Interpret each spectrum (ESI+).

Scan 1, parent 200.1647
55.0550 8 (C4H7+)
67.0549 42 (C5H7+)
69.0706 23 (C5H9+)
71.0498 19 (C4H7O+)
79.0549 5 (C6H7+)
81.0705 100 (C6H9+)
83.0861 7 (C6H11+)
85.0654 41 (C5H9O+)
91.0549 7 (C7H7+)
95.0860 93 (C7H11+)
97.0653 6 (C6H9O+)
99.0809 7 (C6H11O+)
105.0703 11 (C8H9+ (C3H13NO2 lost))
107.0859 4 (C8H11+ (C3H11NO2 lost))
119.0858 12 (C9H11+ (C2H11NO2 lost))
121.1014 11 (C9H13+ (C2H9NO2 lost))
123.1171 14 (C9H15+ (C2H7NO2 lost))
135.1168 3
137.1325 7 (C10H17+ (CH5NO2 lost))
147.1169 45 (C11H15+ (2 H2O + NH3 lost))
165.1275 30 (C11H17O+ (H2O + NH3 lost))
182.1539 4
183.1380 14 (C11H19O2+ (NH3 lost))
200.1644 4 (C11H22NO2+ (precursor))
Ion formula C11H22NO2+; adduct and structure open. Energy setting: 30.

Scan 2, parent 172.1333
55.0549 3
59.0499 4 (C3H7O+)
67.0548 63 (C5H7+)
71.0498 3
81.0704 7 (C6H9+ (C3H9NO2 lost))
83.0861 7 (C6H11+ (C3H7NO2 lost))
91.0547 3
93.0703 3
95.0860 6 (C7H11+ (C2H7NO2 lost))
109.1014 100 (C8H13+ (CH5NO2 lost))
111.0807 4
119.0856 7 (C9H11+ (2 H2O + NH3 lost))
137.0961 5 (C9H13O+ (H2O + NH3 lost))
155.1065 10 (C9H15O2+ (NH3 lost))
Ion formula C9H18NO2+; adduct and structure open. Energy setting: 30.

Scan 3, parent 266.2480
55.0550 35 (C4H7+)
57.0707 27 (C4H9+)
67.0550 55 (C5H7+)
69.0706 65 (C5H9+)
71.0862 20 (C5H11+)
81.0706 83 (C6H9+)
83.0862 48 (C6H11+)
93.0705 26 (C7H9+)
95.0861 100 (C7H11+)
97.1018 33 (C7H13+)
105.0704 19 (C8H9+)
109.1016 57 (C8H13+)
114.0918 18 (C6H12NO+)
119.0859 21 (C9H11+)
121.1015 26 (C9H13+)
123.1171 30 (C9H15+)
133.1013 32 (C10H13+)
135.1171 25 (C10H15+)
147.1169 25
149.1327 23 (C11H17+)
151.1120 36 (C10H15O+)
151.1483 27 (C11H19+)
161.1327 20
165.1643 17 (C12H21+)
231.2109 79 (C17H27+ (H2O + NH3 lost))
249.1854 22
249.2215 86 (C17H29O+ (NH3 lost))
266.2479 87 (C17H32NO+ (precursor))
Ion formula C17H32NO+; adduct and structure open. Energy setting: 30.

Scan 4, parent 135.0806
55.0186 45 (C3H3O+ (C6H8 lost))
67.0549 6 (C5H7+ (C4H4O lost))
79.0549 49 (C6H7+ (C3H4O lost))
81.0341 3 (C5H5O+ (C4H6 lost))
91.0548 15 (C7H7+ (C2H4O lost))
93.0704 17 (C7H9+ (C2H2O lost))
95.0495 2
105.0703 4 (C8H9+ (CH2O lost))
107.0495 5 (C7H7O+ (C2H4 lost))
107.0859 17 (C8H11+ (CO lost))
109.0651 2
115.0547 3
117.0701 13 (C9H9+ (H2O lost))
135.0805 100 (C9H11O+ (precursor))
Ion formula C9H11O+; adduct and structure open. Energy setting: 30.

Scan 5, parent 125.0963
55.0186 15 (C3H3O+ (C5H10 lost))
55.0549 95 (C4H7+ (C4H6O lost))
57.0342 28 (C3H5O+ (C5H8 lost))
67.0549 17 (C5H7+ (C3H6O lost))
69.0341 7 (C4H5O+ (C4H8 lost))
69.0705 21 (C5H9+ (C3H4O lost))
71.0498 5 (C4H7O+ (C4H6 lost))
79.0548 50 (C6H7+ (C2H6O lost))
81.0705 79 (C6H9+ (C2H4O lost))
83.0497 22 (C5H7O+ (C3H6 lost))
83.0861 9 (C6H11+ (C2H2O lost))
91.0548 7 (C7H7+ (CH6O lost))
95.0860 6 (C7H11+ (CH2O lost))
97.1016 29 (C7H13+ (CO lost))
105.0704 5
107.0858 27 (C8H11+ (H2O lost))
125.0962 100 (C8H13O+ (precursor))
Ion formula C8H13O+; adduct and structure open. Energy setting: 30.

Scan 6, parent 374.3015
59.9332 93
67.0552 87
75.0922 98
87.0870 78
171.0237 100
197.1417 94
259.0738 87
No confident match or formula. Energy setting: 30.

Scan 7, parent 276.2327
67.0549 16 (C5H7+)
79.0549 20 (C6H7+)
81.0705 25 (C6H9+)
91.0547 13 (C7H7+)
93.0704 33 (C7H9+)
95.0860 21 (C7H11+)
105.0703 25 (C8H9+)
107.0860 24 (C8H11+)
109.1016 12 (C8H13+)
119.0858 34 (C9H11+)
121.1015 31 (C9H13+)
131.0856 11 (C10H11+)
133.1014 31 (C10H13+)
135.1170 34 (C10H15+)
147.1169 33 (C11H15+)
149.1326 25 (C11H17+)
159.1171 14 (C12H15+)
161.1325 55 (C12H17+)
163.1481 16 (C12H19+)
171.1170 16
173.1324 10 (C13H17+)
175.1482 50 (C13H19+)
185.1325 15
217.1951 28 (C16H25+ (C2H5NO lost))
231.2108 13 (C17H27+ (CH3NO lost))
241.1950 48 (C18H25+ (H2O + NH3 lost))
259.2057 89 (C18H27O+ (NH3 lost))
276.2322 100 (C18H30NO+ (precursor))
Ion formula C18H30NO+; adduct and structure open. Energy setting: 30.

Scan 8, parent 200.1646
55.0549 7 (C4H7+)
67.0549 43 (C5H7+)
69.0705 22 (C5H9+)
71.0498 20 (C4H7O+)
79.0549 6 (C6H7+)
81.0705 100 (C6H9+)
83.0861 8 (C6H11+)
85.0654 44 (C5H9O+)
91.0547 8 (C7H7+)
93.0704 4 (C7H9+)
95.0860 97 (C7H11+)
97.0652 6 (C6H9O+)
99.0809 7 (C6H11O+)
105.0702 9 (C8H9+ (C3H13NO2 lost))
107.0858 5 (C8H11+ (C3H11NO2 lost))
119.0857 11 (C9H11+ (C2H11NO2 lost))
121.1014 9 (C9H13+ (C2H9NO2 lost))
123.1170 14 (C9H15+ (C2H7NO2 lost))
137.1325 8 (C10H17+ (CH5NO2 lost))
147.1168 38 (C11H15+ (2 H2O + NH3 lost))
165.1274 31 (C11H17O+ (H2O + NH3 lost))
182.1538 4
183.1380 14 (C11H19O2+ (NH3 lost))
200.1646 6 (C11H22NO2+ (precursor))
Ion formula C11H22NO2+; adduct and structure open. Energy setting: 30.

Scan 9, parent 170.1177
55.0186 9 (C3H3O+)
55.0549 50 (C4H7+)
57.0706 20 (C4H9+)
67.0549 31 (C5H7+)
69.0342 10 (C4H5O+)
69.0705 43 (C5H9+)
79.0548 46 (C6H7+ (C3H9NO2 lost))
81.0705 25 (C6H9+ (C3H7NO2 lost))
83.0861 84 (C6H11+ (C3H5NO2 lost))
86.0606 17 (C4H8NO+ (C5H8O lost))
93.0704 28 (C7H9+ (C2H7NO2 lost))
95.0862 8 (C7H11+ (C2H5NO2 lost))
97.0653 11 (C6H9O+ (C3H7NO lost))
97.1016 100 (C7H13+ (C2H3NO2 lost))
100.0762 15 (C5H10NO+ (C4H6O lost))
100.1125 13 (C6H14N+ (C3H2O2 lost))
107.0859 96 (C8H11+ (CH5NO2 lost))
109.1015 17 (C8H13+ (CH3NO2 lost))
111.0807 11 (C7H11O+ (C2H5NO lost))
111.1171 10 (C8H15+ (CHNO2 lost))
124.1122 44 (C8H14N+ (CH2O2 lost))
125.0962 88 (C8H13O+ (CH3NO lost))
135.0805 42 (C9H11O+ (H2O + NH3 lost))
135.1169 21
142.1226 26 (C8H16NO+ (CO lost))
153.0910 17 (C9H13O2+ (NH3 lost))
153.1274 18
170.1176 48 (C9H16NO2+ (precursor))
Ion formula C9H16NO2+; adduct and structure open. Energy setting: 30.

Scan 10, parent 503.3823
224.1255 100 (C10H19NNaO3+)
302.2453 4
503.3818 82 (C28H52N2NaO4+ (precursor))
Ion formula C28H52N2NaO4+; adduct and structure open. This ion alone may not settle the call. Energy setting: 30.

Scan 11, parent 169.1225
55.0550 24 (C4H7+)
57.0342 4 (C3H5O+)
57.0706 13 (C4H9+)
67.0549 55 (C5H7+)
68.9978 11 (C3HO2+)
69.0705 8 (C5H9+)
71.0134 49 (C3H3O2+ (C7H14 lost))
71.0498 11 (C4H7O+ (C6H10O lost))
79.0549 10 (C6H7+ (C4H10O2 lost))
81.0342 5 (C5H5O+ (C5H12O lost))
81.0705 100 (C6H9+ (C4H8O2 lost))
83.0498 3
83.0861 7 (C6H11+ (C4H6O2 lost))
85.0654 9 (C5H9O+ (C5H8O lost))
91.0548 6 (C7H7+ (C3H10O2 lost))
95.0860 7 (C7H11+ (C3H6O2 lost))
97.1017 3
99.0445 12 (C5H7O2+ (C5H10 lost))
105.0702 5 (C8H9+ (C2H8O2 lost))
107.0860 4 (C8H11+ (C2H6O2 lost))
109.1016 5 (C8H13+ (C2H4O2 lost))
113.0601 23 (C6H9O2+ (C4H8 lost))
123.1171 5 (C9H15+ (CH2O2 lost))
127.0756 7 (C7H11O2+ (C3H6 lost))
133.1012 4
169.1224 85 (C10H17O2+ (precursor))
Ion formula C10H17O2+; adduct and structure open. Energy setting: 30.

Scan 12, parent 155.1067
55.0549 14 (C4H7+)
59.0498 5 (C3H7O+ (C6H8O lost))
67.0549 100 (C5H7+ (C4H8O2 lost))
81.0705 15 (C6H9+ (C3H6O2 lost))
83.0861 7 (C6H11+ (C3H4O2 lost))
91.0548 5 (C7H7+ (C2H8O2 lost))
109.1015 26 (C8H13+ (CH2O2 lost))
Ion formula C9H15O2+; adduct and structure open. Energy setting: 30.

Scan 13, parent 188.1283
55.0186 5 (C3H3O+)
55.0549 44 (C4H7+)
57.0341 3 (C3H5O+)
57.0706 5 (C4H9+)
59.0372 5
67.0549 13 (C5H7+)
69.0342 4 (C4H5O+)
69.0705 10 (C5H9+)
79.0548 23 (C6H7+)
81.0704 14 (C6H9+)
83.0497 3 (C5H7O+)
83.0861 36 (C6H11+)
85.0290 7
86.0606 5 (C4H8NO+)
93.0704 9 (C7H9+ (C2H9NO3 lost))
97.1016 76 (C7H13+ (C2H5NO3 lost))
100.1125 4 (C6H14N+ (C3H4O3 lost))
107.0859 33 (C8H11+ (CH7NO3 lost))
109.1016 5
111.0807 10 (C7H11O+ (C2H7NO2 lost))
125.0962 100 (C8H13O+ (CH5NO2 lost))
135.0806 9 (C9H11O+ (2 H2O + NH3 lost))
142.1227 14 (C8H16NO+ (CH2O2 lost))
153.0909 17 (C9H13O2+ (H2O + NH3 lost))
170.1174 10 (C9H16NO2+ (H2O lost))
171.1015 5 (C9H15O3+ (NH3 lost))
188.1281 4 (C9H18NO3+ (precursor))
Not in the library, but it fragments like Azelaic acid (O=C(O)CCCCCCCC(=O)O) offset by -0.9840 = +HN -O. Likely C9H17NO3, observed as [M+H]+. Reads as O replaced by NH (such as acid to amide). The link is tentative. Energy setting: 30.

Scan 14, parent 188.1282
55.0549 12 (C4H7+)
57.0706 3
67.0549 9 (C5H7+)
69.0342 3
69.0706 4
79.0549 9 (C6H7+)
81.0706 4 (C6H9+)
83.0861 20 (C6H11+)
86.0607 3
93.0704 5 (C7H9+ (C2H9NO3 lost))
97.1017 38 (C7H13+ (C2H5NO3 lost))
100.1124 4 (C6H14N+ (C3H4O3 lost))
107.0860 32 (C8H11+ (CH7NO3 lost))
109.1015 4 (C8H13+ (CH5NO3 lost))
124.1124 15 (C8H14N+ (CH2O2 + H2O lost))
125.0963 50 (C8H13O+ (CH5NO2 lost))
135.0806 25 (C9H11O+ (2 H2O + NH3 lost))
142.1228 23 (C8H16NO+ (CH2O2 lost))
152.1071 7 (C9H14NO+ (2 H2O lost))
153.0911 22 (C9H13O2+ (H2O + NH3 lost))
170.1176 100 (C9H16NO2+ (H2O lost))
171.1015 5 (C9H15O3+ (NH3 lost))
Ion formula C9H18NO3+; adduct and structure open. Class: Fatty Acyls. Energy setting: 30.

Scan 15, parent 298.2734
55.0550 35 (C4H7+)
57.0706 84 (C4H9+)
67.0549 43 (C5H7+)
69.0706 79 (C5H9+)
71.0862 66 (C5H11+)
81.0705 83 (C6H9+)
83.0862 80 (C6H11+)
85.1018 16 (C6H13+)
95.0861 66 (C7H11+)
97.1017 72 (C7H13+)
107.0859 22 (C8H11+)
109.1016 53 (C8H13+)
111.1172 38 (C8H15+)
119.0858 16 (C9H11+)
121.1014 23 (C9H13+)
123.1171 34 (C9H15+)
133.1014 19 (C10H13+)
141.1275 46 (C9H17O+)
147.1169 21 (C11H15+)
161.1324 16 (C12H17+)
163.1483 14 (C12H19+)
165.1275 15
175.1480 16
245.2268 47 (C18H29+ (2 H2O + NH3 lost))
253.2524 21
263.2372 55 (C18H31O+ (H2O + NH3 lost))
281.2497 19
298.2741 100 (C18H36NO2+ (precursor))
Ion formula C18H36NO2+; adduct and structure open. Energy setting: 30.

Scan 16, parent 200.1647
55.0550 8 (C4H7+)
67.0549 39 (C5H7+)
69.0706 21 (C5H9+)
71.0498 22 (C4H7O+)
79.0549 5 (C6H7+)
81.0705 100 (C6H9+)
83.0861 8 (C6H11+)
85.0654 41 (C5H9O+)
91.0548 7 (C7H7+)
93.0704 4 (C7H9+)
95.0861 87 (C7H11+)
97.0654 6 (C6H9O+)
97.1017 3
99.0810 7 (C6H11O+)
105.0703 11 (C8H9+ (C3H13NO2 lost))
107.0860 4
119.0858 11 (C9H11+ (C2H11NO2 lost))
121.1014 9 (C9H13+ (C2H9NO2 lost))
123.1171 13 (C9H15+ (C2H7NO2 lost))
137.1327 9 (C10H17+ (CH5NO2 lost))
147.1169 42 (C11H15+ (2 H2O + NH3 lost))
165.1275 29 (C11H17O+ (H2O + NH3 lost))
182.1545 3
183.1380 15 (C11H19O2+ (NH3 lost))
200.1650 6 (C11H22NO2+ (precursor))
Ion formula C11H22NO2+; adduct and structure open. Energy setting: 30.

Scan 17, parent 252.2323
55.0549 24 (C4H7+)
57.0706 25 (C4H9+)
67.0549 51 (C5H7+)
69.0706 61 (C5H9+)
81.0705 95 (C6H9+)
83.0862 46 (C6H11+)
93.0703 21 (C7H9+)
95.0860 100 (C7H11+)
97.0653 14 (C6H9O+)
97.1017 28 (C7H13+)
99.0809 14 (C6H11O+)
100.0763 16 (C5H10NO+)
105.0703 15 (C8H9+)
107.0860 18 (C8H11+)
109.1015 54 (C8H13+)
114.0918 16 (C6H12NO+)
119.0858 26 (C9H11+)
121.1014 28 (C9H13+)
123.1170 31 (C9H15+)
133.1012 31 (C10H13+)
135.1170 28 (C10H15+)
137.1326 32 (C10H17+)
147.1169 29
151.1482 26 (C11H19+)
161.1324 28
217.1951 95 (C16H25+ (H2O + NH3 lost))
235.2056 82 (C16H27O+ (NH3 lost))
252.2321 82 (C16H30NO+ (precursor))
Ion formula C16H30NO+; adduct and structure open. Class: Fatty Acyls. Energy setting: 30.

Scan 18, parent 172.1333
55.0549 4 (C4H7+)
59.0499 4 (C3H7O+)
67.0549 70 (C5H7+)
81.0704 7 (C6H9+ (C3H9NO2 lost))
83.0862 7 (C6H11+ (C3H7NO2 lost))
85.0654 3
91.0548 3
93.0705 3
95.0860 8 (C7H11+ (C2H7NO2 lost))
109.1015 100 (C8H13+ (CH5NO2 lost))
111.0807 4
119.0858 7 (C9H11+ (2 H2O + NH3 lost))
137.0962 5 (C9H13O+ (H2O + NH3 lost))
155.1066 8 (C9H15O2+ (NH3 lost))
Ion formula C9H18NO2+; adduct and structure open. Energy setting: 30.

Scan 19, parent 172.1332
55.0549 4
59.0498 5 (C3H7O+)
67.0549 66 (C5H7+)
71.0498 3
81.0704 7 (C6H9+ (C3H9NO2 lost))
83.0861 6 (C6H11+ (C3H7NO2 lost))
91.0548 4
93.0704 3
95.0860 7 (C7H11+ (C2H7NO2 lost))
109.1015 100 (C8H13+ (CH5NO2 lost))
111.0808 3
119.0857 8 (C9H11+ (2 H2O + NH3 lost))
137.0961 5 (C9H13O+ (H2O + NH3 lost))
155.1066 9 (C9H15O2+ (NH3 lost))
Ion formula C9H18NO2+; adduct and structure open. Energy setting: 30.

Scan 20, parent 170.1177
55.0186 7 (C3H3O+)
55.0549 17 (C4H7+)
57.0342 15 (C3H5O+)
67.0549 25 (C5H7+)
69.0705 24 (C5H9+)
79.0549 67 (C6H7+ (C3H9NO2 lost))
81.0705 23 (C6H9+ (C3H7NO2 lost))
83.0861 20 (C6H11+ (C3H5NO2 lost))
86.0606 6 (C4H8NO+ (C5H8O lost))
91.0547 15 (C7H7+ (C2H9NO2 lost))
92.0499 5 (C6H6N+ (C3H10O2 lost))
93.0704 91 (C7H9+ (C2H7NO2 lost))
97.0653 7 (C6H9O+ (C3H7NO lost))
97.1017 24 (C7H13+ (C2H3NO2 lost))
107.0859 93 (C8H11+ (CH5NO2 lost))
109.0651 16 (C7H9O+ (C2H7NO lost))
109.1015 10 (C8H13+ (CH3NO2 lost))
110.0967 9 (C7H12N+ (C2H4O2 lost))
111.0808 21 (C7H11O+ (C2H5NO lost))
117.0701 17 (C9H9+ (2 H2O + NH3 lost))
124.1123 10 (C8H14N+ (CH2O2 lost))
125.0963 58 (C8H13O+ (CH3NO lost))
135.0806 100 (C9H11O+ (H2O + NH3 lost))
135.1170 11
152.1071 21 (C9H14NO+ (H2O lost))
153.0911 32 (C9H13O2+ (NH3 lost))
153.1273 10
170.1176 28 (C9H16NO2+ (precursor))
Ion formula C9H16NO2+; adduct and structure open. Possibly an in-source product of scan 14. Energy setting: 30.

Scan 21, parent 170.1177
55.0186 10 (C3H3O+)
55.0549 43 (C4H7+)
57.0342 13 (C3H5O+)
57.0705 9 (C4H9+)
67.0549 37 (C5H7+)
69.0705 17 (C5H9+)
79.0548 67 (C6H7+ (C3H9NO2 lost))
81.0705 29 (C6H9+ (C3H7NO2 lost))
82.0738 11
83.0861 53 (C6H11+ (C3H5NO2 lost))
86.0606 10 (C4H8NO+ (C5H8O lost))
91.0548 11 (C7H7+ (C2H9NO2 lost))
93.0704 81 (C7H9+ (C2H7NO2 lost))
97.1017 71 (C7H13+ (C2H3NO2 lost))
100.1125 9 (C6H14N+ (C3H2O2 lost))
107.0859 100 (C8H11+ (CH5NO2 lost))
109.0652 10 (C7H9O+ (C2H7NO lost))
109.1015 14 (C8H13+ (CH3NO2 lost))
110.0967 8 (C7H12N+ (C2H4O2 lost))
111.0808 17 (C7H11O+ (C2H5NO lost))
117.0700 14 (C9H9+ (2 H2O + NH3 lost))
124.1123 31 (C8H14N+ (CH2O2 lost))
125.0963 85 (C8H13O+ (CH3NO lost))
135.0806 88 (C9H11O+ (H2O + NH3 lost))
142.1226 19 (C8H16NO+ (CO lost))
152.1071 18 (C9H14NO+ (H2O lost))
153.0910 30 (C9H13O2+ (NH3 lost))
170.1176 45 (C9H16NO2+ (precursor))
Ion formula C9H16NO2+; adduct and structure open. Energy setting: 30.

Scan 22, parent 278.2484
67.0550 70 (C5H7+)
69.0706 16 (C5H9+)
79.0549 18 (C6H7+)
81.0705 100 (C6H9+)
83.0862 14 (C6H11+)
93.0705 39 (C7H9+)
95.0861 84 (C7H11+)
107.0860 38 (C8H11+)
109.1016 48 (C8H13+)
121.1015 36 (C9H13+)
123.1171 24 (C9H15+)
131.0860 17 (C10H11+)
133.1015 12 (C10H13+)
135.1170 33 (C10H15+)
137.1326 18 (C10H17+)
145.1013 18 (C11H13+)
147.1168 13 (C11H15+)
149.1326 24 (C11H17+)
159.1169 14
161.1328 16 (C12H17+)
163.1482 27 (C12H19+)
173.1327 18
177.1640 27 (C13H21+)
187.1481 11
233.2268 11 (C17H29+ (CH3NO lost))
243.2109 52 (C18H27+ (H2O + NH3 lost))
261.2214 89 (C18H29O+ (NH3 lost))
278.2480 77 (C18H32NO+ (precursor))
Ion formula C18H32NO+; adduct and structure open. Energy setting: 30.
